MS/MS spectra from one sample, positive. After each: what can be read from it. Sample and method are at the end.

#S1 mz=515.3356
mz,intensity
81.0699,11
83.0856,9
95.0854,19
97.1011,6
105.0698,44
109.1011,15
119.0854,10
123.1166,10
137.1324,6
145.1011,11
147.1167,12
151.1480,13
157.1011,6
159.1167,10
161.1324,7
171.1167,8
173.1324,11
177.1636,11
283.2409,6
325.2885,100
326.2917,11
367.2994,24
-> Composition C31H47O6+; not identified further. It comes off at 5.1 min.
Peak formulas, by exact mass: 81.0699 C6H9+; 83.0856 C6H11+; 95.0854 C7H11+; 97.1011 C7H13+; 105.0698 C8H9+; 109.1011 C8H13+; 119.0854 C9H11+; 123.1166 C9H15+; 137.1324 C10H17+; 145.1011 C11H13+; 147.1167 C11H15+; 151.1480 C11H19+; 157.1011 C12H13+; 159.1167 C12H15+; 161.1324 C12H17+; 171.1167 C13H15+; 173.1324 C13H17+; 177.1636 C13H21+; 283.2409 C21H31+; 325.2885 C24H37+; 367.2994 C26H39O+

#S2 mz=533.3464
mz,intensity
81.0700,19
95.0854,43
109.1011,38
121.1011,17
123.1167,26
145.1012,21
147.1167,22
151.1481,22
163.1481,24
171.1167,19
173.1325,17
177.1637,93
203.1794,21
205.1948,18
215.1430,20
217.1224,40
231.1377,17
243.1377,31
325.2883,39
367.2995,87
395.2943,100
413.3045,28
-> C31H49O7+; most likely C31H48O7 as [M+H]+. No structure assigned. It comes off at 5.1 min.
Peak formulas, by exact mass: 81.0700 C6H9+; 95.0854 C7H11+; 109.1011 C8H13+; 121.1011 C9H13+; 123.1167 C9H15+; 145.1012 C11H13+; 147.1167 C11H15+; 151.1481 C11H19+; 163.1481 C12H19+; 171.1167 C13H15+; 173.1325 C13H17+; 177.1637 C13H21+; 203.1794 C15H23+; 205.1948 C15H25+; 215.1430 C15H19O+; 217.1224 C14H17O2+; 231.1377 C15H19O2+; 243.1377 C16H19O2+; 325.2883 C24H37+; 367.2995 C26H39O+; 395.2943 C27H39O2+; 413.3045 C27H41O3+

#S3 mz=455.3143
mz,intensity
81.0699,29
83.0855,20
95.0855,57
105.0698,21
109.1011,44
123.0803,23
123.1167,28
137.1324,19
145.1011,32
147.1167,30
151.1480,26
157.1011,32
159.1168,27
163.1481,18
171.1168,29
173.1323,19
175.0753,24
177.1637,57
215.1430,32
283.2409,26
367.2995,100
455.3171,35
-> Composition C27H44NaO4+; not identified further. Another ion of the same compound would help confirm this. It comes off at 5.1 min.
Peak formulas, by exact mass: 81.0699 C6H9+; 83.0855 C6H11+; 95.0855 C7H11+; 105.0698 C8H9+; 109.1011 C8H13+; 123.0803 C8H11O+; 123.1167 C9H15+; 137.1324 C10H17+; 145.1011 C11H13+; 147.1167 C11H15+; 151.1480 C11H19+; 157.1011 C12H13+; 159.1168 C12H15+; 163.1481 C12H19+; 171.1168 C13H15+; 173.1323 C13H17+; 175.0753 C11H11O2+; 177.1637 C13H21+; 215.1430 C15H19O+; 367.2995 C26H39O+ loss of CH5NaO3; 455.3171 precursor

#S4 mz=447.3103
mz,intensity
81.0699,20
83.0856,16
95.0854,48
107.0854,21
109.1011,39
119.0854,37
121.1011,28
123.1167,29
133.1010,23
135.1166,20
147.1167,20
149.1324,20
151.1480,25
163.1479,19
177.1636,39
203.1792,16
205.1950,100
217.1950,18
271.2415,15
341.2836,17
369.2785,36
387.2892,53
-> Composition C27H43O5+; not identified further. It comes off at 5.1 min.
Peak formulas, by exact mass: 81.0699 C6H9+; 83.0856 C6H11+; 95.0854 C7H11+; 107.0854 C8H11+; 109.1011 C8H13+; 119.0854 C9H11+; 121.1011 C9H13+; 123.1167 C9H15+; 133.1010 C10H13+; 135.1166 C10H15+; 147.1167 C11H15+; 149.1324 C11H17+; 151.1480 C11H19+; 163.1479 C12H19+; 177.1636 C13H21+; 203.1792 C15H23+; 205.1950 C15H25+; 217.1950 C16H25+; 271.2415 C20H31+; 341.2836 C24H37O+; 369.2785 C25H37O2+ loss of C2H6O3; 387.2892 C25H39O3+ loss of C2H4O2

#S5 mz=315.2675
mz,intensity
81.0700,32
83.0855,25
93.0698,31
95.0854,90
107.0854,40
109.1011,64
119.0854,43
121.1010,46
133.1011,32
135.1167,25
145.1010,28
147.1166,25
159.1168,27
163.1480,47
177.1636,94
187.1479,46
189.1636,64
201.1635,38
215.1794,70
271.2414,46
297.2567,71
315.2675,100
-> Composition C22H35O+; not identified further. It comes off at 5.0 min.
Peak formulas, by exact mass: 81.0700 C6H9+; 83.0855 C6H11+; 93.0698 C7H9+; 95.0854 C7H11+; 107.0854 C8H11+; 109.1011 C8H13+; 119.0854 C9H11+; 121.1010 C9H13+; 133.1011 C10H13+; 135.1167 C10H15+; 145.1010 C11H13+; 147.1166 C11H15+; 159.1168 C12H15+; 163.1480 C12H19+; 177.1636 C13H21+; 187.1479 C14H19+; 189.1636 C14H21+; 201.1635 C15H21+; 215.1794 C16H23+; 271.2414 C20H31+ loss of C2H4O; 297.2567 C22H33+ loss of H2O; 315.2675 precursor

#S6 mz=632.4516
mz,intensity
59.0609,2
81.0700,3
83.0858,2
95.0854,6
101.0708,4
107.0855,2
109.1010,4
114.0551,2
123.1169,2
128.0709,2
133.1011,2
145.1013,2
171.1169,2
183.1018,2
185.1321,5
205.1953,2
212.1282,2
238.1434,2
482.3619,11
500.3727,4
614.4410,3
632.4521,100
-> Best ion formula, uncertain: C37H62NO7+. It comes off at 5.1 min.
Peak formulas, by exact mass: 81.0700 C6H9+; 83.0858 C6H11+; 95.0854 C7H11+; 107.0855 C8H11+; 109.1010 C8H13+; 123.1169 C9H15+; 133.1011 C10H13+; 145.1013 C11H13+; 171.1169 C13H15+; 183.1018 C10H15O3+; 185.1321 C14H17+; 205.1953 C15H25+; 212.1282 C11H18NO3+; 238.1434 C13H20NO3+; 482.3619 C31H48NO3+; 500.3727 C31H50NO4+; 614.4410 C37H60NO6+ loss of H2O; 632.4521 precursor

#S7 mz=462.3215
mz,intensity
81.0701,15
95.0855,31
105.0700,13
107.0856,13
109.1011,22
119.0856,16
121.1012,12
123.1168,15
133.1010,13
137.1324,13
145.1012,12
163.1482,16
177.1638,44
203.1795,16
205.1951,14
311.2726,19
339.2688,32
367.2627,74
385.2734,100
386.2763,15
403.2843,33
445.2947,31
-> Composition C27H44NO5+; not identified further. It comes off at 5.0 min.
Peak formulas, by exact mass: 81.0701 C6H9+; 95.0855 C7H11+; 105.0700 C8H9+; 107.0856 C8H11+; 109.1011 C8H13+; 119.0856 C9H11+; 121.1012 C9H13+; 123.1168 C9H15+; 133.1010 C10H13+; 137.1324 C10H17+; 145.1012 C11H13+; 163.1482 C12H19+; 177.1638 C13H21+; 203.1795 C15H23+; 205.1951 C15H25+; 311.2726 C23H35+; 339.2688 C24H35O+; 367.2627 C25H35O2+ loss of C2H9NO3; 385.2734 C25H37O3+ loss of C2H7NO2; 403.2843 C25H39O4+ loss of C2H5NO; 445.2947 C27H41O5+ loss of NH3

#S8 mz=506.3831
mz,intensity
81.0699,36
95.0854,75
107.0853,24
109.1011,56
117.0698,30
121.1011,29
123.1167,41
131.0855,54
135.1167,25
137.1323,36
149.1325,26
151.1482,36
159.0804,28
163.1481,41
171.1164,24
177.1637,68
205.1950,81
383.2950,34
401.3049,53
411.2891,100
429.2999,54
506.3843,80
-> C30H52NO5+; most likely C30H48O5 as [M+NH4]+. No structure assigned. It comes off at 5.0 min.
Peak formulas, by exact mass: 81.0699 C6H9+; 95.0854 C7H11+; 107.0853 C8H11+; 109.1011 C8H13+; 117.0698 C9H9+; 121.1011 C9H13+; 123.1167 C9H15+; 131.0855 C10H11+; 135.1167 C10H15+; 137.1323 C10H17+; 149.1325 C11H17+; 151.1482 C11H19+; 159.0804 C11H11O+; 163.1481 C12H19+; 171.1164 C13H15+; 177.1637 C13H21+; 205.1950 C15H25+; 401.3049 C26H41O3+; 411.2891 C27H39O3+ loss of C3H13NO2; 429.2999 C27H41O4+ loss of C3H11NO; 506.3843 precursor

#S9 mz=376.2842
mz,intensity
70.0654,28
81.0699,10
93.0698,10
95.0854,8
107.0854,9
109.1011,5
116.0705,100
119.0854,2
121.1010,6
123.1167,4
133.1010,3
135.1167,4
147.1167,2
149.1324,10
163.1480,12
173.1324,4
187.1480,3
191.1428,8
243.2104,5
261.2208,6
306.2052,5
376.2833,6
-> Level 3: related to FA 18:3 amide of norvaline, with -H2 (-2.0157 Da). Ion C23H38NO3+, neutral C23H37NO3. Most simply two fewer hydrogens (one more ring or double bond), position undetermined. The formula is firmer than the structure. It comes off at 5.0 min.
Peak formulas, by exact mass: 70.0654 C4H8N+; 81.0699 C6H9+; 93.0698 C7H9+; 95.0854 C7H11+; 107.0854 C8H11+; 109.1011 C8H13+; 116.0705 C5H10NO2+; 119.0854 C9H11+; 121.1010 C9H13+; 123.1167 C9H15+; 133.1010 C10H13+; 135.1167 C10H15+; 147.1167 C11H15+; 149.1324 C11H17+; 163.1480 C12H19+; 173.1324 C13H17+; 187.1480 C14H19+; 243.2104 C18H27+; 261.2208 C18H29O+; 376.2833 precursor

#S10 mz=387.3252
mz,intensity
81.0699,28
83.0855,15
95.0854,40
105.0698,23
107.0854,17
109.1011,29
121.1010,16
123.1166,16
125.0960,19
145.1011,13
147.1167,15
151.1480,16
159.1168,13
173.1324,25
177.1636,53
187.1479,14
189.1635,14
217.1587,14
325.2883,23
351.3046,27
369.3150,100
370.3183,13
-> Composition C26H43O2+; not identified further. It comes off at 5.1 min.
Peak formulas, by exact mass: 81.0699 C6H9+; 83.0855 C6H11+; 95.0854 C7H11+; 105.0698 C8H9+; 107.0854 C8H11+; 109.1011 C8H13+; 121.1010 C9H13+; 123.1166 C9H15+; 125.0960 C8H13O+; 145.1011 C11H13+; 147.1167 C11H15+; 151.1480 C11H19+; 159.1168 C12H15+; 173.1324 C13H17+; 177.1636 C13H21+; 187.1479 C14H19+; 189.1635 C14H21+; 217.1587 C15H21O+; 325.2883 C24H37+ loss of C2H6O2; 351.3046 C26H39+ loss of 2 H2O; 369.3150 C26H41O+ loss of H2O

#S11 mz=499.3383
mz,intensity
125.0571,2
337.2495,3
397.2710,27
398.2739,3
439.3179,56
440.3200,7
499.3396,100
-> C29H48NaO5+; most likely C29H48O5 as [M+Na]+. No structure assigned. It comes off at 5.0 min.
Peak formulas, by exact mass: 337.2495 C22H34NaO+; 397.2710 C24H38NaO3+; 439.3179 C27H44NaO3+ loss of C2H4O2; 499.3396 precursor

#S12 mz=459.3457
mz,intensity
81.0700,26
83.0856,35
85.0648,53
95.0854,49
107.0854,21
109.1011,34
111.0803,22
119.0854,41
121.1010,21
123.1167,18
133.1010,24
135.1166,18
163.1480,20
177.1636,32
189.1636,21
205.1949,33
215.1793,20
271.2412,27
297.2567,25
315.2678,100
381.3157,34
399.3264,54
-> Composition C29H47O4+; not identified further. It comes off at 5.0 min.
Peak formulas, by exact mass: 81.0700 C6H9+; 83.0856 C6H11+; 85.0648 C5H9O+; 95.0854 C7H11+; 107.0854 C8H11+; 109.1011 C8H13+; 111.0803 C7H11O+; 119.0854 C9H11+; 121.1010 C9H13+; 123.1167 C9H15+; 133.1010 C10H13+; 135.1166 C10H15+; 163.1480 C12H19+; 177.1636 C13H21+; 189.1636 C14H21+; 205.1949 C15H25+; 215.1793 C16H23+; 271.2412 C20H31+; 297.2567 C22H33+; 315.2678 C22H35O+; 381.3157 C27H41O+ loss of C2H6O3; 399.3264 C27H43O2+ loss of C2H4O2

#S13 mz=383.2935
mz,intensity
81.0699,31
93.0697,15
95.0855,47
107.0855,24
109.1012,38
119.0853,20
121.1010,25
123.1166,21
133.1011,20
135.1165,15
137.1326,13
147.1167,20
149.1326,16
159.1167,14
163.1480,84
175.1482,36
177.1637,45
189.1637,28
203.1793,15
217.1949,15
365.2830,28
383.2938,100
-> Composition C26H39O2+; not identified further. It comes off at 5.1 min.
Peak formulas, by exact mass: 81.0699 C6H9+; 93.0697 C7H9+; 95.0855 C7H11+; 107.0855 C8H11+; 109.1012 C8H13+; 119.0853 C9H11+; 121.1010 C9H13+; 123.1166 C9H15+; 133.1011 C10H13+; 135.1165 C10H15+; 137.1326 C10H17+; 147.1167 C11H15+; 149.1326 C11H17+; 159.1167 C12H15+; 163.1480 C12H19+; 175.1482 C13H19+; 177.1637 C13H21+; 189.1637 C14H21+; 203.1793 C15H23+; 217.1949 C16H25+; 365.2830 C26H37O+ loss of H2O; 383.2938 precursor

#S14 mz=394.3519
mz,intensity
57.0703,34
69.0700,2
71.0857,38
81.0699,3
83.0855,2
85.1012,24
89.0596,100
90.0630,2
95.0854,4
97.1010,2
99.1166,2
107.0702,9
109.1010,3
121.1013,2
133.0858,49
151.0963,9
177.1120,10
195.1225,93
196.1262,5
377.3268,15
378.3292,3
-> C21H48NO5+; most likely C21H44O5 as [M+NH4]+. No structure assigned. It comes off at 5.0 min.
Peak formulas, by exact mass: 57.0703 C4H9+; 71.0857 C5H11+; 85.1012 C6H13+; 95.0854 C7H11+; 107.0702 C4H11O3+; 151.0963 C6H15O4+; 195.1225 C8H19O5+; 377.3268 C21H45O5+ loss of NH3
Possible structures for C21H44O5 [M+NH4]+ (probability): 0.30 2-[2-[2-(2-tridecoxyethoxy)ethoxy]ethoxy]ethanol, CCCCCCCCCCCCCOCCOCCOCCOCCO; 0.05 2-[2-[2-[2-(11-methyldodecoxy)ethoxy]ethoxy]ethoxy]ethanol, CC(C)CCCCCCCCCCOCCOCCOCCOCCO; 0.65 other

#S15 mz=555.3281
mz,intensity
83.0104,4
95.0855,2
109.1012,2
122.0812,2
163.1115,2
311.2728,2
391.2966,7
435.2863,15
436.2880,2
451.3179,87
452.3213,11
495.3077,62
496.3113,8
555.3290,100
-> C31H48NaO7+; most likely C31H48O7 as [M+Na]+. No structure assigned. It comes off at 5.1 min.
Peak formulas, by exact mass: 83.0104 C2H4NaO2+; 391.2966 C26H40NaO+; 435.2863 C27H40NaO3+; 451.3179 C28H44NaO3+; 495.3077 C29H44NaO5+ loss of C2H4O2; 555.3290 precursor

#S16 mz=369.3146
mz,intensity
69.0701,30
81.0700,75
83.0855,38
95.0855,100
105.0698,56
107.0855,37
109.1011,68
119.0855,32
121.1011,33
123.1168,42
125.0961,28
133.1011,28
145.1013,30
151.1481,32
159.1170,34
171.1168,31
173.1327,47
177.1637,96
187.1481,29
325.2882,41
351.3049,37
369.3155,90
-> Composition C26H41O+; not identified further. Possibly an in-source product of S10. It comes off at 5.1 min.
Peak formulas, by exact mass: 69.0701 C5H9+; 81.0700 C6H9+; 83.0855 C6H11+; 95.0855 C7H11+; 105.0698 C8H9+; 107.0855 C8H11+; 109.1011 C8H13+; 119.0855 C9H11+; 121.1011 C9H13+; 123.1168 C9H15+; 125.0961 C8H13O+; 133.1011 C10H13+; 145.1013 C11H13+; 151.1481 C11H19+; 159.1170 C12H15+; 171.1168 C13H15+; 173.1327 C13H17+; 177.1637 C13H21+; 187.1481 C14H19+; 325.2882 C24H37+ loss of C2H4O; 351.3049 C26H39+ loss of H2O; 369.3155 precursor

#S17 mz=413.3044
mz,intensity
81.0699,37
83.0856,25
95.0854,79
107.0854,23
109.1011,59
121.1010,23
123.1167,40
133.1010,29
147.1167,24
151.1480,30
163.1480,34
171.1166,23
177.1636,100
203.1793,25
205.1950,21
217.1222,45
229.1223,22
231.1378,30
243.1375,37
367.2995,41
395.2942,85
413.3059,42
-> Composition C27H41O3+; not identified further. It comes off at 5.1 min.
Peak formulas, by exact mass: 81.0699 C6H9+; 83.0856 C6H11+; 95.0854 C7H11+; 107.0854 C8H11+; 109.1011 C8H13+; 121.1010 C9H13+; 123.1167 C9H15+; 133.1010 C10H13+; 147.1167 C11H15+; 151.1480 C11H19+; 163.1480 C12H19+; 171.1166 C13H15+; 177.1636 C13H21+; 203.1793 C15H23+; 205.1950 C15H25+; 217.1222 C14H17O2+; 229.1223 C15H17O2+; 231.1378 C15H19O2+; 243.1375 C16H19O2+; 367.2995 C26H39O+ loss of CH2O2; 395.2942 C27H39O2+ loss of H2O; 413.3059 precursor

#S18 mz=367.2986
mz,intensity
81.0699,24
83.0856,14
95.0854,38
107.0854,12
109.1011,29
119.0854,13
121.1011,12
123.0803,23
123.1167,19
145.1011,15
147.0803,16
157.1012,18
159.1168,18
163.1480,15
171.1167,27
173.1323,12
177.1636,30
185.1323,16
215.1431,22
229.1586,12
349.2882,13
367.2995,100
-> Composition C26H39O+; not identified further. It comes off at 5.1 min.
Peak formulas, by exact mass: 81.0699 C6H9+; 83.0856 C6H11+; 95.0854 C7H11+; 107.0854 C8H11+; 109.1011 C8H13+; 119.0854 C9H11+; 121.1011 C9H13+; 123.0803 C8H11O+; 123.1167 C9H15+; 145.1011 C11H13+; 147.0803 C10H11O+; 157.1012 C12H13+; 159.1168 C12H15+; 163.1480 C12H19+; 171.1167 C13H15+; 173.1323 C13H17+; 177.1636 C13H21+; 185.1323 C14H17+; 215.1431 C15H19O+; 229.1586 C16H21O+; 349.2882 C26H37+ loss of H2O; 367.2995 precursor

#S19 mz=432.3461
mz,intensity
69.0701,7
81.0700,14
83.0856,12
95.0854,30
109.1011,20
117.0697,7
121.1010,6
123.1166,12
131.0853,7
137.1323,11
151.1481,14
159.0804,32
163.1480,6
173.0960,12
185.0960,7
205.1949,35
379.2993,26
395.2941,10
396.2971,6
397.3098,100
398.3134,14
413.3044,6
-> C27H46NO3+; most likely C27H42O3 as [M+NH4]+. No structure assigned. It comes off at 5.0 min.
Peak formulas, by exact mass: 69.0701 C5H9+; 81.0700 C6H9+; 83.0856 C6H11+; 95.0854 C7H11+; 109.1011 C8H13+; 117.0697 C9H9+; 121.1010 C9H13+; 123.1166 C9H15+; 131.0853 C10H11+; 137.1323 C10H17+; 151.1481 C11H19+; 159.0804 C11H11O+; 163.1480 C12H19+; 173.0960 C12H13O+; 185.0960 C13H13O+; 205.1949 C15H25+; 379.2993 C27H39O+ loss of 2 H2O + NH3; 397.3098 C27H41O2+ loss of H2O + NH3

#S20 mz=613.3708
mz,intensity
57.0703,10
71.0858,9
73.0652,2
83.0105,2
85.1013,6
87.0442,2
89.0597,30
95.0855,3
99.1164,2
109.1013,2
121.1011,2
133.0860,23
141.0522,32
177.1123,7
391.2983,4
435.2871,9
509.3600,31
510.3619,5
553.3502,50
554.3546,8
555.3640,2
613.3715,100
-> C34H54NaO8+; most likely C34H54O8 as [M+Na]+. No structure assigned. It comes off at 5.0 min.
Peak formulas, by exact mass: 57.0703 C4H9+; 71.0858 C5H11+; 85.1013 C6H13+; 87.0442 C4H7O2+; 95.0855 C7H11+; 109.1013 C8H13+; 141.0522 C5H10NaO3+; 435.2871 C27H40NaO3+; 553.3502 C32H50NaO6+ loss of C2H4O2; 555.3640 C32H52NaO6+ loss of C2H2O2; 613.3715 precursor

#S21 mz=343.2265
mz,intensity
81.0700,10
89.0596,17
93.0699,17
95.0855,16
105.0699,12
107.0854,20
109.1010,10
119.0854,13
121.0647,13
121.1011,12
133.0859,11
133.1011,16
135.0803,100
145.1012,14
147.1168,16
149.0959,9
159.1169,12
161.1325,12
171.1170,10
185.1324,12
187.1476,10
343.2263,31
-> Composition C22H31O3+; not identified further. It comes off at 5.1 min.
Peak formulas, by exact mass: 81.0700 C6H9+; 93.0699 C7H9+; 95.0855 C7H11+; 105.0699 C8H9+; 107.0854 C8H11+; 109.1010 C8H13+; 119.0854 C9H11+; 121.0647 C8H9O+; 121.1011 C9H13+; 133.1011 C10H13+; 135.0803 C9H11O+; 145.1012 C11H13+; 147.1168 C11H15+; 149.0959 C10H13O+; 159.1169 C12H15+; 161.1325 C12H17+; 171.1170 C13H15+; 185.1324 C14H17+; 187.1476 C14H19+; 343.2263 precursor

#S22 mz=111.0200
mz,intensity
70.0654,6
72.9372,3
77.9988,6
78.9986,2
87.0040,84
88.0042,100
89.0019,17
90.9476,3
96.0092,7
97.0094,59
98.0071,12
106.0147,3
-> No confident match or formula. It comes off at 5.0 min.

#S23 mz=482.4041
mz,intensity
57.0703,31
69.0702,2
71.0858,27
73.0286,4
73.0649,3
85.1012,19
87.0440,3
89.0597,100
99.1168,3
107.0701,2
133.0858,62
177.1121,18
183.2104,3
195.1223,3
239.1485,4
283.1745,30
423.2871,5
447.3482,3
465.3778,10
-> C25H56NO7+; most likely C25H52O7 as [M+NH4]+. No structure assigned. Class: Organooxygen compounds. It comes off at 5.0 min.
Peak formulas, by exact mass: 57.0703 C4H9+; 71.0858 C5H11+; 85.1012 C6H13+; 283.1745 C12H27O7+; 465.3778 C25H53O7+ loss of NH3
Possible structures for C25H52O7 [M+NH4]+ (probability): 0.30 CCCCCCCCCCCCCOCCOCCOCCOCCOCCOCCO; 0.11 CC(C)CCCCCCCCCCOCCOCCOCCOCCOCCOCCO; 0.59 other

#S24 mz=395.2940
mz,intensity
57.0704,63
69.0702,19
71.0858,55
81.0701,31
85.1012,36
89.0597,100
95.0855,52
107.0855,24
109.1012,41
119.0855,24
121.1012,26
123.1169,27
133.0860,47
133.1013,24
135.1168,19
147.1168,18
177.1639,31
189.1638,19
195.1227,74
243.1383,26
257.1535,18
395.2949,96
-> Composition C27H39O2+; not identified further. It comes off at 5.0 min.
Peak formulas, by exact mass: 57.0704 C4H9+; 69.0702 C5H9+; 71.0858 C5H11+; 81.0701 C6H9+; 85.1012 C6H13+; 95.0855 C7H11+; 107.0855 C8H11+; 109.1012 C8H13+; 119.0855 C9H11+; 121.1012 C9H13+; 123.1169 C9H15+; 133.1013 C10H13+; 135.1168 C10H15+; 147.1168 C11H15+; 177.1639 C13H21+; 189.1638 C14H21+; 243.1383 C16H19O2+; 257.1535 C17H21O2+; 395.2949 precursor

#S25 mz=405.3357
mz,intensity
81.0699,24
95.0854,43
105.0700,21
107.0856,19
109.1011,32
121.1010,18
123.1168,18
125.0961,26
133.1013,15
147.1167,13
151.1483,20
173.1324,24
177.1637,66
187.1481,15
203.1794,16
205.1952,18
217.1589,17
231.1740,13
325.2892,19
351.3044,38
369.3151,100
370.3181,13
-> Composition C26H45O3+; not identified further. It comes off at 5.1 min.
Peak formulas, by exact mass: 81.0699 C6H9+; 95.0854 C7H11+; 105.0700 C8H9+; 107.0856 C8H11+; 109.1011 C8H13+; 121.1010 C9H13+; 123.1168 C9H15+; 125.0961 C8H13O+; 133.1013 C10H13+; 147.1167 C11H15+; 151.1483 C11H19+; 173.1324 C13H17+; 177.1637 C13H21+; 187.1481 C14H19+; 203.1794 C15H23+; 205.1952 C15H25+; 217.1589 C15H21O+; 231.1740 C16H23O+; 325.2892 C24H37+ loss of C2H8O3; 351.3044 C26H39+ loss of 3 H2O; 369.3151 C26H41O+ loss of 2 H2O

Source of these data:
Source given for the study: environmental samples
Instrument: Q Exactive
Preparation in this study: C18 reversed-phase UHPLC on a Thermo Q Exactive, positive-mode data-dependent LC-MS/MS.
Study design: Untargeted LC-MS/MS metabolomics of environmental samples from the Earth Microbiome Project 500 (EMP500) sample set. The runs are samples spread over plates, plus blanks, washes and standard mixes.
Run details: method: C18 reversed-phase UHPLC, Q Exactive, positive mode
Project: EMP 500 Metabolomics
